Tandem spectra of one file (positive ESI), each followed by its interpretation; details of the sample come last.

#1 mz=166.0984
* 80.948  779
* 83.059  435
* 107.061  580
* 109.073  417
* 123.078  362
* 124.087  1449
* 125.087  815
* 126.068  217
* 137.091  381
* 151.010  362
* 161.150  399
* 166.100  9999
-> Unassigned. tR 806 s.

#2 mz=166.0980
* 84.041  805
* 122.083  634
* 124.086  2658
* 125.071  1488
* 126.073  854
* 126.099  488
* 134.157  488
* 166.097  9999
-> Composition C8H12N3O+; not identified further. Class: Organonitrogen compounds. Estimated probability 0.98. tR 839 s.
Peak assignments: 124.086 C6H10N3+ (C2H2O lost) | 125.071 C6H9N2O+ (C2H3N lost) | 166.097 precursor

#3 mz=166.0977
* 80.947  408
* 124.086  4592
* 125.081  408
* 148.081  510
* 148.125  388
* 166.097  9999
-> C8H12N3O+; most likely C8H11N3O as [M+H]+. No structure assigned. Estimated probability 0.90. tR 860 s.
Peak assignments: 124.086 C6H10N3+ (C2H2O lost) | 166.097 precursor
Ranked candidates for C8H11N3O [M+H]+: CC(=O)Nc1cc(C)cc(N)n1 (in silico): 0.10 | CC(=O)Nc1ccc(C)c(N)n1 (in silico): 0.03 | CC(=O)Nc1nc(N)ccc1C (in silico): 0.03 | not listed: 0.84

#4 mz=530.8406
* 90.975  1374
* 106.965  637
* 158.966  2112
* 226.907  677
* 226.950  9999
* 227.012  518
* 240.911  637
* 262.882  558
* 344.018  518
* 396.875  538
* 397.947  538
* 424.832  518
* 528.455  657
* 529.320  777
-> Not annotated. tR 874 s.

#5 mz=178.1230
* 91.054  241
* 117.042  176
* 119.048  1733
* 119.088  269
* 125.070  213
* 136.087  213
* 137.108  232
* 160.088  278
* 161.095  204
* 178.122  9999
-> Composition C11H16NO+; not identified further. Estimated probability 0.99. tR 878 s.
Peak assignments: 91.054 C7H7+ (C4H9NO lost) | 119.048 C8H7O+ (C3H9N lost) | 161.095 C11H13O+ (NH3 lost) | 178.122 precursor

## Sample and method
Organism: Mus musculus
Acquired on: Bruker impact HD (Q-TOF)
Preparation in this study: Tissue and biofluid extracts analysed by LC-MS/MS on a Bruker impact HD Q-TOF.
Time: embryonic day 17.5
Dataset: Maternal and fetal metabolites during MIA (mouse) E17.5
Tags: Microbiome, pregnancy, fetomaternal
Repository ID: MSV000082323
